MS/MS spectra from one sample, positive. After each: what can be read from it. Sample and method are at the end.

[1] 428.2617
70.0652;212 "C4H8N+" | 112.0868;48 "C5H10N3+" | 115.0865;50 "C5H11N2O+" | 158.0923;41 "C6H12N3O2+" | 175.1190;120 "C6H15N4O2+" | 212.1393;66 "C10H18N3O2+" | 255.1449;325 "C11H19N4O3+" | 312.1661;229 "C13H22N5O4+" | 411.2345;146 "C18H31N6O5+ (loss of NH3)" | 428.2612;999 "C18H34N7O5+ precursor"
-> Ion C18H34N7O5+, likely [M+H]+ of C18H33N7O5; structure open. Class: Polypeptides. (p = 0.96). tR 2.1 min.

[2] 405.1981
72.0808;90 "C4H10N+" | 74.0600;83 "C3H8NO+" | 86.0964;149 "C5H12N+" | 90.0549;43 "C3H8NO2+" | 101.0709;90 "C4H9N2O+" | 170.0448;38 | 173.1285;999 "C8H17N2O2+" | 187.0713;72 "C7H11N2O4+" | 201.1233;100 "C9H17N2O3+" | 205.0818;115 "C7H13N2O5+"
-> Ion C16H29N4O8+, likely [M+H]+ of C16H28N4O8; structure open. Class: Polypeptides. (p = 0.95). tR 2.1 min.
Ranked candidates for C16H28N4O8 [M+H]+: CC(C)CC(NC(=O)C(N)CO)C(=O)NC(CC(=O)O)C(=O)NC(C)C(=O)O (in silico), p=0.17; other, p=0.83

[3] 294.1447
84.0444;39 "C4H6NO+" | 101.0709;29 "C4H9N2O+" | 120.0808;999 "C8H10N+" | 121.0842;27 | 130.0499;401 "C5H8NO3+" | 131.0488;32 "C9H7O+" | 147.0764;815 "C5H11N2O3+" | 165.1022;64 "C9H13N2O+" | 277.1181;29 "C14H17N2O4+ (loss of NH3)" | 294.1445;26 "C14H20N3O4+ precursor"
-> C14H19N3O4, [M+H]+: Phe-Gln or an isomer (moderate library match). NC(=O)CCC(NC(=O)C(N)Cc1ccccc1)C(=O)O. tR 2.1 min.

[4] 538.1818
60.0446;308 "C2H6NO+" | 102.0549;290 "C4H8NO2+" | 150.0583;688 "C5H12NO2S+" | 157.0607;317 "C6H9N2O3+" | 159.0764;435 "C6H11N2O3+" | 175.0714;344 "C6H11N2O4+" | 187.0713;791 "C7H11N2O4+" | 203.0661;999 "C7H11N2O5+" | 260.0875;913 "C9H14N3O6+" | 261.0902;385
-> Ion C19H32N5O11S+, likely [M+H]+ of C19H31N5O11S; structure open. (p = 0.99). tR 2.2 min.
Ranked candidates for C19H31N5O11S [M+H]+: CSCCC(NC(=O)C(CCC(=O)O)NC(=O)CNC(=O)C(CC(=O)O)NC(=O)C(N)CO)C(=O)O (in silico), p=0.19; other, p=0.81

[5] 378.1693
56.0498;73 "C3H6N+" | 72.0808;382 "C4H10N+" | 86.0963;120 "C5H12N+" | 104.0528;430 "C4H10NS+" | 148.0603;248 "C5H10NO4+" | 155.1178;999 "C8H15N2O+" | 202.1267;66 "C10H20NOS+" | 203.1210;755 "C9H19N2OS+" | 231.1165;55 "C10H19N2O2S+" | 279.1005;208 "C10H19N2O5S+ (loss of C5H9NO)"
-> Ion C15H28N3O6S+, likely [M+H]+ of C15H27N3O6S; structure open. (p = 1.00). tR 2.2 min.
Ranked candidates for C15H27N3O6S [M+H]+: Val-Met-Glu, CSCCC(NC(=O)C(N)C(C)C)C(=O)NC(CCC(=O)O)C(=O)O, p=0.45; Met-Val-Glu, CSCCC(N)C(=O)NC(C(=O)NC(CCC(=O)O)C(=O)O)C(C)C, p=0.03; other, p=0.52

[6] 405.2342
72.0808;621 "C4H10N+" | 74.0601;35 | 86.0964;29 | 101.0709;62 "C4H9N2O+" | 128.1067;29 | 129.1021;26 | 173.1284;999 "C8H17N2O2+" | 174.1325;34 | 201.1232;498 "C9H17N2O3+" | 205.1181;218 "C8H17N2O4+"
-> Ion C17H33N4O7+, likely [M+H]+ of C17H32N4O7; structure open. (p = 0.94). tR 2.2 min.
Ranked candidates for C17H32N4O7 [M+H]+: CC(C)CC(NC(=O)C(N)CO)C(=O)NC(C(=O)NC(CO)C(=O)O)C(C)C (in silico), p=0.11; other, p=0.89

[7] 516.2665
70.0652;999 "C4H8N+" | 86.0964;254 "C5H12N+" | 141.1022;361 "C7H13N2O+" | 169.0971;835 "C8H13N2O2+" | 183.1492;353 "C10H19N2O+" | 211.1439;437 "C11H19N2O2+" | 225.1708;350 "C11H21N4O+" | 235.0924;450 "C8H15N2O6+" | 256.1288;311 "C11H18N3O4+" | 403.1819;619 "C16H27N4O8+"
-> Ion C22H38N5O9+, likely [M+H]+ of C22H37N5O9; structure open. Class: Polypeptides. (p = 0.99). tR 2.3 min.

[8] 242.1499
83.0603;999 "C4H7N2+" | 84.0444;221 "C4H6NO+" | 86.0964;407 "C5H12N+" | 129.0658;137 "C5H9N2O2+" | 129.1022;127 "C6H13N2O+" | 132.1019;202 "C6H14NO2+" | 196.1443;406 "C10H18N3O+ (loss of CH2O2)" | 197.1285;196 "C10H17N2O2+ (loss of CH3NO)" | 242.1497;907 "C11H20N3O3+ precursor"
-> Ion formula C11H20N3O3+; adduct and structure open. Class: Carboxylic acids and derivatives. (p = 0.99). tR 2.3 min.

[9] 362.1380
70.0652;999 "C4H8N+" | 86.0964;178 "C5H12N+" | 120.0656;23 | 150.0583;35 | 185.0920;189 "C8H13N2O3+" | 187.1440;102 "C9H19N2O2+" | 213.0868;136 "C9H13N2O4+" | 215.1389;61 "C10H19N2O3+" | 231.0974;42 "C9H15N2O5+" | 265.0853;59 "C9H17N2O5S+ (loss of C5H7NO)"
-> Ion C14H24N3O6S+, likely [M+H]+ of C14H23N3O6S; structure open. (p = 0.98). tR 2.3 min.
Ranked candidates for C14H23N3O6S [M+H]+: Pro-Asp-Met, CSCCC(NC(=O)C(CC(=O)O)NC(=O)C1CCCN1)C(=O)O, p=0.50; other, p=0.50

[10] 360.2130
70.0652;99 "C4H8N+" | 72.0808;340 "C4H10N+" | 84.0808;44 "C5H10N+" | 86.0964;999 "C5H12N+" | 129.1022;77 "C6H13N2O+" | 148.0603;174 "C5H10NO4+" | 184.1525;48 | 185.1648;736 "C10H21N2O+" | 213.1597;97 "C11H21N2O2+" | 247.1286;150 "C10H19N2O5+"
-> Ion C16H30N3O6+, likely [M+H]+ of C16H29N3O6; structure open. (p = 0.97). tR 2.3 min.
Ranked candidates for C16H29N3O6 [M+H]+: Ile-Val-Glu, CCC(C)C(N)C(=O)NC(C(=O)NC(CCC(=O)O)C(=O)O)C(C)C, p=0.48; Leu-Val-Glu, CC(C)CC(N)C(=O)NC(C(=O)NC(CCC(=O)O)C(=O)O)C(C)C, p=0.06; Val-Ile-Glu, CCC(C)C(NC(=O)C(N)C(C)C)C(=O)NC(CCC(=O)O)C(=O)O, p=0.04; other, p=0.42

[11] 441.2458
70.0652;51 "C4H8N+" | 72.0808;57 "C4H10N+" | 110.0713;602 "C5H8N3+" | 138.0661;94 "C6H8N3O+" | 164.1182;142 "C9H14N3+" | 192.1130;51 "C10H14N3O+" | 209.1395;999 "C10H17N4O+" | 210.1430;47 | 237.1343;493 "C11H17N4O2+" | 276.1451;64 "C13H18N5O2+"
-> Ion C19H33N6O6+, likely [M+H]+ of C19H32N6O6; structure open. Class: Polypeptides. (p = 0.99). tR 2.3 min.

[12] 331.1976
86.0964;999 "C5H12N+" | 90.0549;45 "C3H8NO2+" | 131.1179;333 "C6H15N2O+" | 200.1028;177 "C8H14N3O3+" | 201.0869;202 "C8H13N2O4+" | 208.0969;61 "C11H14NO3+" | 215.1389;67 "C10H19N2O3+" | 218.1133;58 "C8H16N3O4+" | 225.1232;81 "C11H17N2O3+" | 242.1498;72 "C11H20N3O3+ (loss of C3H7NO2)"
-> Ion C14H27N4O5+, likely [M+H]+ of C14H26N4O5; structure open. (p = 0.99). tR 2.4 min.
Ranked candidates for C14H26N4O5 [M+H]+: Leu-Gln-Ala, CC(C)CC(N)C(=O)NC(CCC(N)=O)C(=O)NC(C)C(=O)O, p=0.17; Ile-Gln-Ala, CCC(C)C(N)C(=O)NC(CCC(N)=O)C(=O)NC(C)C(=O)O, p=0.13; other, p=0.70

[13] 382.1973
72.0808;229 "C4H10N+" | 86.0963;56 "C5H12N+" | 120.0807;353 "C8H10N+" | 136.0757;999 "C8H10NO+" | 148.0604;102 "C5H10NO4+" | 162.0914;42 "C10H12NO+" | 201.1232;52 "C9H17N2O3+" | 207.1127;120 "C11H15N2O2+" | 235.0912;125 | 235.1439;510 "C13H19N2O2+"
-> Ion C18H28N3O6+, likely [M+H]+ of C18H27N3O6; structure open. (p = 0.95). tR 2.4 min.
Ranked candidates for C18H27N3O6 [M+H]+: Tyr-Val-Thr, CC(C)C(NC(=O)C(N)Cc1ccc(O)cc1)C(=O)NC(C(=O)O)C(C)O, p=0.48; other, p=0.52

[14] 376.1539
70.0652;999 "C4H8N+" | 86.0965;77 "C5H12N+" | 150.0583;55 "C5H12NO2S+" | 167.0816;33 | 199.1076;417 "C9H15N2O3+" | 201.1229;34 | 213.0871;35 | 215.0847;25 | 227.1025;146 "C10H15N2O4+" | 261.0901;171 "C10H17N2O4S+"
-> Ion C15H26N3O6S+, likely [M+H]+ of C15H25N3O6S; structure open. Class: Carboxylic acids and derivatives. (p = 1.00). tR 2.4 min.
Ranked candidates for C15H25N3O6S [M+H]+: Pro-Glu-Met, CSCCC(NC(=O)C(CCC(=O)O)NC(=O)C1CCCN1)C(=O)O, p=0.48; other, p=0.52

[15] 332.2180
72.0808;395 "C4H10N+" | 86.0964;999 "C5H12N+" | 130.0651;165 "C9H8N+" | 147.0764;73 "C5H11N2O3+" | 159.0917;195 "C10H11N2+" | 170.0600;144 "C11H8NO+" | 185.1648;711 "C10H21N2O+" | 213.1595;73 "C11H21N2O2+" | 215.1389;65 "C10H19N2O3+" | 299.1020;53
-> Ion C15H30N3O5+, likely [M+H]+ of C15H29N3O5; structure open. (p = 0.97). tR 2.4 min.

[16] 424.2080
86.0964;679 "C5H12N+" | 136.0756;999 "C8H10NO+" | 137.0791;33 | 148.0603;87 "C5H10NO4+" | 249.1595;283 "C14H21N2O2+" | 276.0865;20 | 311.1233;154 "C14H19N2O6+"
-> Ion C20H30N3O7+, likely [M+H]+ of C20H29N3O7; structure open. (p = 0.97). tR 2.4 min.
Ranked candidates for C20H29N3O7 [M+H]+: Tyr-Leu-Glu, CC(C)CC(NC(=O)C(N)Cc1ccc(O)cc1)C(=O)NC(CCC(=O)O)C(=O)O, p=0.49; Tyr-Ile-Glu, CCC(C)C(NC(=O)C(N)Cc1ccc(O)cc1)C(=O)NC(CCC(=O)O)C(=O)O, p=0.05; other, p=0.46

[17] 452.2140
72.0808;84 "C4H10N+" | 86.0964;52 "C5H12N+" | 136.0757;999 "C8H10NO+" | 172.0714;63 "C6H10N3O3+" | 175.1077;57 "C7H15N2O3+" | 205.0971;57 "C11H13N2O2+" | 233.0919;189 "C12H13N2O3+" | 254.1135;106 "C11H16N3O4+" | 261.0869;104 "C13H13N2O4+" | 278.1133;95 "C13H16N3O4+"
-> Ion C20H30N5O7+, likely [M+H]+ of C20H29N5O7; structure open. Class: Polypeptides. (p = 1.00). tR 2.5 min.
Ranked candidates for C20H29N5O7 [M+H]+: CC(C)C(NC(=O)CNC(=O)C(CC(N)=O)NC(=O)C(N)Cc1ccc(O)cc1)C(=O)O (in silico), p=0.23; other, p=0.77

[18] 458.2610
70.0652;421 "C4H8N+" | 74.0600;77 "C3H8NO+" | 84.0444;66 "C4H6NO+" | 86.0964;139 "C5H12N+" | 153.1023;91 "C8H13N2O+" | 156.0768;81 "C6H10N3O2+" | 171.1128;113 "C8H15N2O2+" | 181.0970;80 "C9H13N2O2+" | 187.1077;999 "C8H15N2O3+" | 217.1185;109 "C9H17N2O4+"
-> Ion C20H36N5O7+, likely [M+H]+ of C20H35N5O7; structure open. (p = 0.97). tR 2.5 min.

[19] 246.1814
70.0652;52 "C4H8N+" | 84.0808;999 "C5H10N+" | 86.0964;89 "C5H12N+" | 88.0393;48 "C3H6NO2+" | 101.1073;64 "C5H13N2+" | 129.1022;201 "C6H13N2O+" | 132.1019;82 "C6H14NO2+" | 147.1127;155 "C6H15N2O2+ (loss of C5H9NO)" | 229.1545;158 "C11H21N2O3+ (loss of NH3)" | 246.1810;130 "C11H24N3O3+ precursor"
-> Ion C11H24N3O3+, likely [M+H]+ of C11H23N3O3; structure open. Class: Carboxylic acids and derivatives. (p = 0.96). tR 2.5 min.
Ranked candidates for C11H23N3O3 [M+H]+: Lysylvaline, CC(C)C(NC(=O)C(N)CCCCN)C(=O)O, p=0.30; Valyllysine, CC(C)C(N)C(=O)NC(CCCCN)C(=O)O, p=0.05; other, p=0.65

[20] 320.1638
55.0546;30 | 72.0808;832 "C4H10N+" | 104.0528;111 "C4H10NS+" | 133.0317;79 "C5H9O2S+" | 143.1178;999 "C7H15N2O+" | 144.1217;30 | 150.0583;426 "C5H12NO2S+" | 171.1128;214 "C8H15N2O2+" | 175.0897;30 | 221.0951;149 "C8H17N2O3S+ (loss of C5H9NO)"
-> Ion C13H26N3O4S+, likely [M+H]+ of C13H25N3O4S; structure open. (p = 1.00). tR 2.6 min.
Ranked candidates for C13H25N3O4S [M+H]+: Val-Ala-Met, CSCCC(NC(=O)C(C)NC(=O)C(N)C(C)C)C(=O)O, p=0.46; other, p=0.54

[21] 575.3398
84.0808;999 "C5H10N+" | 86.0964;253 "C5H12N+" | 101.1073;139 "C5H13N2+" | 129.1021;307 "C6H13N2O+" | 197.1646;178 "C11H21N2O+" | 199.1804;135 "C11H23N2O+" | 247.1286;128 "C10H19N2O5+" | 293.1967;152 | 329.2178;140 "C15H29N4O4+" | 414.3067;128 "C20H40N5O4+"
-> Ion C25H47N6O9+, likely [M+H]+ of C25H46N6O9; structure open. Class: Carboxylic acids and derivatives. (p = 1.00). tR 2.6 min.
Ranked candidates for C25H46N6O9 [M+H]+: CC(C)CC(NC(=O)C(CC(C)C)NC(=O)C(CO)NC(=O)C(N)CCCCN)C(=O)NC(CC(=O)O)C(=O)O (in silico), p=0.14; other, p=0.86

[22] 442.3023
70.0652;107 "C4H8N+" | 84.0808;999 "C5H10N+" | 86.0964;242 "C5H12N+" | 129.1022;186 "C6H13N2O+" | 197.1648;186 "C11H21N2O+" | 201.1232;104 "C9H17N2O3+" | 231.0972;106 "C9H15N2O5+" | 293.1968;150 "C15H25N4O2+" | 311.2071;115 "C15H27N4O3+" | 414.3084;116 "C20H40N5O4+ (loss of CO)"
-> Ion C21H40N5O5+, likely [M+H]+ of C21H39N5O5; structure open. (p = 0.92). tR 2.6 min.

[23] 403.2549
70.0652;25 | 72.0808;119 "C4H10N+" | 86.0964;999 "C5H12N+" | 120.0655;37 | 143.1179;338 "C7H15N2O+" | 144.0655;50 "C6H10NO3+" | 161.0922;47 "C6H13N2O3+" | 171.1127;279 "C8H15N2O2+" | 215.1389;77 "C10H19N2O3+" | 233.1495;122 "C10H21N2O4+"
-> Ion C18H35N4O6+, likely [M+H]+ of C18H34N4O6; structure open. Class: Polypeptides. (p = 0.98). tR 2.6 min.

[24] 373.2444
84.0808;454 "C5H10N+" | 86.0964;339 "C5H12N+" | 101.1073;80 "C5H13N2+" | 129.1021;999 "C6H13N2O+" | 130.0498;112 "C5H8NO3+" | 147.0763;212 "C5H11N2O3+" | 197.1647;121 "C11H21N2O+" | 199.1804;94 "C11H23N2O+" | 224.1756;38 | 242.1862;56 "C12H24N3O2+"
-> Ion C17H33N4O5+, likely [M+H]+ of C17H32N4O5; structure open. (p = 0.99). tR 2.6 min.

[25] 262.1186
74.0237;62 "C2H4NO2+" | 86.0964;297 | 130.0651;179 "C9H8N+ indolylmethyl (quinolinium)" | 132.0807;256 "C9H10N+" | 132.1015;41 | 144.0807;950 "C10H10N+" | 159.0916;999 "C10H11N2+ tryptophan immonium" | 170.0599;411 "C11H8NO+ (loss of C2H8N2O2)" | 203.0813;252 "C11H11N2O2+ (loss of C2H5NO)" | 245.0919;801 "C13H13N2O3+ (loss of NH3)"
-> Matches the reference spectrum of Trp-gly. Formula C13H15N3O3, ion [M+H]+, structure NC(Cc1c[nH]c2ccccc12)C(=O)NCC(=O)O. tR 2.7 min.

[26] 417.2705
70.0652;63 "C4H8N+" | 72.0808;999 "C4H10N+" | 86.0964;481 "C5H12N+" | 129.1021;69 "C6H13N2O+" | 148.0603;166 "C5H10NO4+" | 171.1127;120 "C8H15N2O2+" | 185.1648;628 "C10H21N2O+" | 205.1181;156 "C8H17N2O4+" | 213.1595;342 "C11H21N2O2+" | 247.1288;61 "C10H19N2O5+"
-> Ion C19H37N4O6+, likely [M+H]+ of C19H36N4O6; structure open. Class: Polypeptides. (p = 0.96). tR 2.7 min.

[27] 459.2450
70.0652;794 "C4H8N+" | 72.0808;150 "C4H10N+" | 86.0964;131 "C5H12N+" | 173.0921;258 "C7H13N2O3+" | 174.0957;37 | 197.1285;59 "C10H17N2O2+" | 199.1074;59 "C9H15N2O3+" | 215.1390;240 "C10H19N2O3+" | 217.1182;999 "C9H17N2O4+" | 218.1216;38
-> Ion formula C20H35N4O8+; adduct and structure open. Class: Polypeptides. (p = 0.99). tR 2.7 min.

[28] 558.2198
70.0652;64 "C4H8N+" | 86.0964;62 "C5H12N+" | 120.0808;444 "C8H10N+" | 133.0608;163 "C4H9N2O3+" | 136.0757;999 "C8H10NO+" | 213.0503;69 "C8H9N2O5+" | 231.0610;131 "C8H11N2O6+" | 248.0876;98 "C8H14N3O6+" | 263.1023;68 "C13H15N2O4+" | 283.1439;385 "C17H19N2O2+"
-> Ion formula C26H32N5O9+; adduct and structure open. Class: Polypeptides. (p = 0.98). tR 2.7 min.

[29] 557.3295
70.0652;568 "C4H8N+" | 86.0964;132 "C5H12N+" | 147.0763;53 "C5H11N2O3+" | 155.0815;224 "C7H11N2O2+" | 171.1127;79 "C8H15N2O2+" | 185.1647;203 "C10H21N2O+" | 199.1076;96 "C9H15N2O3+" | 213.1595;275 "C11H21N2O2+" | 244.1290;999 "C10H18N3O4+" | 345.1765;168 "C14H25N4O6+"
-> Ion C25H45N6O8+, likely [M+H]+ of C25H44N6O8; structure open. Class: Polypeptides. (p = 0.94). tR 2.7 min.

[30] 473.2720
70.0653;380 "C4H8N+" | 86.0964;999 "C5H12N+" | 129.1022;87 "C6H13N2O+" | 133.0607;197 "C4H9N2O3+" | 200.1393;229 "C9H18N3O2+" | 211.1078;118 "C10H15N2O3+" | 226.1185;320 "C10H16N3O3+" | 227.1219;81 | 228.1341;555 "C10H18N3O3+" | 246.1450;115 "C10H20N3O4+"
-> Ion C20H37N6O7+, likely [M+H]+ of C20H36N6O7; structure open. Class: Polypeptides. (p = 0.92). tR 2.7 min.

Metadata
Study organism: Mammalia
Acquired on: Q Exactive
Preparation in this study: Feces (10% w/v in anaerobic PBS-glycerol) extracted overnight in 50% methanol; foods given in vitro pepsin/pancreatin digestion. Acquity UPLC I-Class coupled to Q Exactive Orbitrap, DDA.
This injection: extract: 50% methanol; method: LC-MS/MS, Q Exactive, DDA; material: in vitro digested food
Data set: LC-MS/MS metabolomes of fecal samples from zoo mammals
